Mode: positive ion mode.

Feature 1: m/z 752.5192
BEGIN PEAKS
68.0778=64
86.0965=294 C5H12N+
146.9818=668 C2H5NaO4P+
184.0746=276
317.3165=84
344.9525=87
539.5090=106
547.4695=130 C33H64NaO4+
569.4545=1000
693.4451=265 C37H67NaO8P+ loss of C3H9N
752.5161=303 C40H76NNaO8P+ (precursor)
END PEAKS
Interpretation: Ion C40H76NNaO8P+, likely [M+Na]+ of C40H76NO8P; structure open. (p = 0.95).

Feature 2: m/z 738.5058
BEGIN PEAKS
59.0496=104 C3H7O+
73.0379=87
101.9688=91
108.8463=80
184.0731=132 C5H15NO4P+
191.9818=85
255.2771=90
311.2576=643 C19H35O3+
597.4888=1000 C39H65O4+
END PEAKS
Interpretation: The ion is C41H73NO8P+. (p = 0.99).

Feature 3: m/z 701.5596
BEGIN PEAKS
86.0965=19
184.0735=1000 C5H15NO4P+
END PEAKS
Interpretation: [M+H]+ of SM 34:2;O2, C39H77N2O6P. (p = 0.99).

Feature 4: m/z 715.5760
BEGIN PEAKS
80.9107=13
184.0734=1000 C5H15NO4P+
185.0766=56
216.1162=13
221.8218=13
336.9824=16
345.7140=16
498.8709=15
510.0015=15
END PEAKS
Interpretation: [M+H]+ of SM 35:2;O2, C40H79N2O6P (rule-based lipid annotation). Sum composition; the individual chains are not resolved.

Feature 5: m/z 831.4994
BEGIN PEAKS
129.0593=59
184.0735=60
283.0187=1000 C6H13NaO9P+
300.3618=53
477.2499=56
546.6295=58
549.4890=114 C35H65O4+
550.2389=63
720.0230=58
831.4911=74 C41H77NaO13P+ (precursor)
END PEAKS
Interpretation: Ion C41H77NaO13P+, likely [M+Na]+ of C41H77O13P; structure open. Class: Glycerophospholipids. (p = 0.97).

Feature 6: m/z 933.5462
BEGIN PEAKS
77.8759=34
90.9586=41 CO3P+
282.9044=38
283.0191=1000 C6H13NaO9P+
316.2510=45
651.5276=80
673.5209=266
811.9107=46
END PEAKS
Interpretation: [M+Na]+ of PI 40:6, C49H83O13P. (p = 0.96).

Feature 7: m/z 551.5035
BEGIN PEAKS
57.0704=216 C4H9+
66.0398=23
67.0546=26 C5H7+
69.0701=49 C5H9+
71.0856=293 C5H11+
81.0699=115 C6H9+
83.0854=140 C6H11+
85.1012=136 C6H13+
90.9781=25
95.0857=205 C7H11+
97.1013=43 C7H13+
109.1013=168 C8H13+
123.1174=63 C9H15+
125.1329=35 C9H17+
239.2375=193 C16H31O+
423.5029=32
551.5035=1000 C35H67O4+ (precursor)
END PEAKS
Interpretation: The ion is C35H67O4+. Class: Glycerolipids. (p = 1.00).

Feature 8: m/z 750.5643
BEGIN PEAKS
88.1124=20
184.0735=1000 C5H15NO4P+
185.0762=11
205.2589=10
497.0623=11
750.5613=49 C40H81NO9P+ (precursor)
END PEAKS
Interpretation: The ion is C40H81NO9P+. (p = 0.94).
Ranked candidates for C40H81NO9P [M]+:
- 24% CCCCCCCCCCCCCCCC(=O)OC(C(=O)CCCCCCCCCCCCCCC)C(COP(=O)(O)OCC[N+](C)(C)C)OO
- 76% something else

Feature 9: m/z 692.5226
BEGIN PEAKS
59.0494=14
83.8658=12
86.0965=19
104.1079=12
184.0733=1000 C5H15NO4P+
185.2360=14
222.8724=13
409.4875=13
452.8105=14
454.6620=13
482.7762=15
489.1288=16
601.1730=16
668.0834=18
END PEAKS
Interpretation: phosphatidylcholine; PC 29:0; C37H74NO8P; [M+H]+. Only the total of carbons and double bonds is known.

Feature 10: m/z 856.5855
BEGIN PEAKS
184.0734=1000 C5H15NO4P+
223.9319=40
286.9872=58
383.0721=47
529.2894=45
588.8137=46
814.4169=49
844.2676=40
END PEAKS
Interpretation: Level 3: PC 42:9 | C50H82NO8P | [M+H]+. Only the total of carbons and double bonds is known.

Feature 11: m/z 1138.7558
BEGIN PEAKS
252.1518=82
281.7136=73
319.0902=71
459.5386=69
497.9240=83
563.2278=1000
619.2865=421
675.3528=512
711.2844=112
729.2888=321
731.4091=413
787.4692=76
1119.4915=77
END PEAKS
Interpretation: No annotation.

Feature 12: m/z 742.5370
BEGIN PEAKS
59.0495=56 C3H7O+
184.0735=1000 C5H15NO4P+
195.0215=32
255.8960=34
458.6707=36
522.9930=34
528.7776=115
541.2400=33
546.7911=56
END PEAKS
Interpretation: The ion is C41H77NO8P+. Class: Glycerophospholipids. (p = 0.99).

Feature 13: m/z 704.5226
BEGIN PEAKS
86.0964=19
184.0734=1000 C5H15NO4P+
704.5227=24 C38H75NO8P+ (precursor)
END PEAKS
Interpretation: Ion C38H75NO8P+, likely [M+H]+ of C38H74NO8P; structure open. Class: Glycerophospholipids. (p = 1.00).

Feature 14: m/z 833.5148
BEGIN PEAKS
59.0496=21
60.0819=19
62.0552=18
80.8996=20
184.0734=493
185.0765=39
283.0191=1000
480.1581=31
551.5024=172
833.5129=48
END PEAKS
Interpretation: Unknown.

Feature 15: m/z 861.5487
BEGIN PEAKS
60.9633=72
83.0858=76 C6H11+
92.9175=78
95.0859=106 C7H11+
99.1298=93
207.9510=79
254.8200=79
313.2736=786 C19H37O3+
348.3196=92
367.2810=89
455.1208=97
539.4514=91
601.5204=1000 C39H69O4+
END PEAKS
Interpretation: Ion C45H82O13P+, likely [M+H]+ of C45H81O13P; structure open. Class: Glycerophospholipids. (p = 0.96).

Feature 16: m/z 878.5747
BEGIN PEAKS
93.0436=69
176.1814=75
313.2731=583 C19H37O3+
395.8196=65
601.5188=1000 C39H69O4+
758.4663=99
843.7385=87
END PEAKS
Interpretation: PI 36:3, C45H81O13P, [M+NH4]+; phosphatidylinositol by its class-specific fragments. Only the total of carbons and double bonds is known.

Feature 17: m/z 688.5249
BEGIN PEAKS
51.9793=42
89.0600=170
117.8525=43
133.0856=92
177.1126=66
184.0736=1000 C5H15NO4P+
257.9300=47
430.8963=35
491.4492=48
514.3002=42
547.4702=236 C35H63O4+
END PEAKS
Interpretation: Level 3: PC O-30:2 | C38H74NO7P | [M+H]+. Sum composition; the individual chains are not resolved.

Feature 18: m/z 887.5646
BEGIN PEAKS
69.0699=38
79.0539=46 C6H7+
81.0700=45 C6H9+
83.0856=42 C6H11+
93.0701=127 C7H9+
95.0855=39
97.1008=48 C7H13+
107.0859=44 C8H11+
109.1013=62 C8H13+
121.1016=154 C9H13+
135.1169=44 C10H15+
149.1329=34
205.1956=60 C15H25+
265.2532=53 C18H33O+
268.1768=35
271.2419=65 C20H31+
339.2891=1000 C21H39O3+
627.5347=997 C41H71O4+
END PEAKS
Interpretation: Ion C47H84O13P+, likely [M+H]+ of C47H83O13P; structure open. (p = 0.98).

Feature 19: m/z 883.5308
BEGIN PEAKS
67.0669=35
82.9949=44
178.2141=40
283.0193=1000 C6H13NaO9P+
374.8272=46
509.4740=56 C36H61O+
546.9951=50
601.5206=45 C39H69O4+
623.4985=255
674.5844=46
883.5354=100 C45H81NaO13P+ (precursor)
END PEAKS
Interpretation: Ion C45H81NaO13P+, likely [M+Na]+ of C45H81O13P; structure open. (p = 0.95).

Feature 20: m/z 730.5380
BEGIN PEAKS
86.0964=22
184.0734=1000 C5H15NO4P+
730.5384=27 C40H77NO8P+ (precursor)
END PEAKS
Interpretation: The ion is C40H77NO8P+. Class: Glycerophospholipids. (p = 0.91).

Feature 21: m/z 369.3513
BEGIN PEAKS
81.0700=102 C6H9+
83.0855=61 C6H11+
95.0856=101 C7H11+
109.1012=94 C8H13+
111.1170=50 C8H15+
123.1174=50 C9H15+
128.1436=55
135.1168=141 C10H15+
147.1170=174 C11H15+
149.1329=106 C11H17+
161.1326=248 C12H17+
175.1481=128 C13H19+
189.1636=64 C14H21+
203.1794=57 C15H23+
215.1796=73 C16H23+
243.2118=64 C18H27+
259.2418=55 C19H31+
369.3517=1000 C27H45+ (precursor)
END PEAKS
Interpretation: The ion is C27H45+. (p = 1.00).

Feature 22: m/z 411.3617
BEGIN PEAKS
81.0699=65 C6H9+
95.0856=208 C7H11+
109.1013=307 C8H13+
145.1013=52 C11H13+
173.1342=53
183.8355=58
187.1485=87 C14H19+
191.8344=54
229.1956=94 C17H25+
241.1950=391 C18H25+
243.2101=79 C18H27+
247.2053=69 C17H27O+
255.2100=49 C19H27+
259.2056=268 C18H27O+
281.2280=85
393.3514=1000 C29H45+ loss of H2O
393.4038=72
411.3610=770 C29H47O+ (precursor)
END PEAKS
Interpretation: The ion is C29H47O+. (p = 0.97).

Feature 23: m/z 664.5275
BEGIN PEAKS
86.0965=17
184.0735=1000 C5H15NO4P+
664.5242=29 C36H75NO7P+ (precursor)
END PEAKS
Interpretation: [M+H]+ of PC O-28:0, C36H74NO7P. (p = 0.99).

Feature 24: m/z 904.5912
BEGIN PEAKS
66.0578=25
71.0856=42 C5H11+
121.1012=36
265.2522=34
339.2892=438 C21H39O3+
388.9850=30
436.9499=31
573.3768=32
627.4337=41
627.5349=1000 C41H71O4+
742.8304=29
END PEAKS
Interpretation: phosphatidylinositol; PI 38:4; C47H83O13P; [M+NH4]+. Sum composition; the individual chains are not resolved.

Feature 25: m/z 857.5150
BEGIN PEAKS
79.0082=26
133.8767=35
194.1651=31
283.0191=1000 C6H13NaO9P+
478.2057=45
575.5048=146 C37H67O4+
597.4863=46
857.5030=56
END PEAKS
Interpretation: Ion C43H79NaO13P+, likely [M+Na]+ of C43H79O13P; structure open. Class: Glycerophospholipids. (p = 0.96).

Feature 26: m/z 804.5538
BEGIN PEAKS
59.0497=28
65.8900=20
184.0735=1000 C5H15NO4P+
314.3022=24
578.9773=25
752.7460=23
757.9760=26
769.8765=24
END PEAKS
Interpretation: Fragments are those of a phosphatidylcholine. Mass fits PC 38:7, C46H78NO8P, as [M+H]+.

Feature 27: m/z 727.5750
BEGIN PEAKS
59.0494=25
154.1799=24
184.0733=1000 C5H15NO4P+
201.9320=24
204.2152=24
281.6895=29
311.1142=27
358.8416=27
365.4072=28
704.8036=32
END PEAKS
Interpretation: Fragments are those of a sphingomyelin. Mass fits SM 36:3;O2, C41H79N2O6P, as [M+H]+.

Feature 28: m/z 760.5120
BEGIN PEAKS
59.0494=112 C3H7O+
95.0857=56 C7H11+
117.9490=54
166.7934=46
184.0742=96
199.9139=53
213.1111=51
296.0013=56
324.2464=62
339.2913=77
426.4031=54
553.5698=67
575.5042=1000 C37H67O4+
END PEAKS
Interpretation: Lipid: PS 34:2 (C40H74NO10P, [M+H]+). Sum composition; the individual chains are not resolved.

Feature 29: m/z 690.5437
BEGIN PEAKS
86.0965=21
184.0734=1000 C5H15NO4P+
690.5389=36 C38H77NO7P+ (precursor)
END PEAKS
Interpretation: The ion is C38H77NO7P+. Class: Glycerophospholipids. (p = 0.99).

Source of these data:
Organism: Homo sapiens
MS platform: Thermo Q Exactive Orbitrap
Sample metadata: material: prostate cancer cells; extract: butanol-methanol 1:1; strain: 22Rv1; genotype: THEM6 knockout 2 (CRISPR); condition: 22rv1_T6_KO2; chromatography: Reversed phase; Acquity CSH C18 (100 x 2.1mm, 1.7um)
Data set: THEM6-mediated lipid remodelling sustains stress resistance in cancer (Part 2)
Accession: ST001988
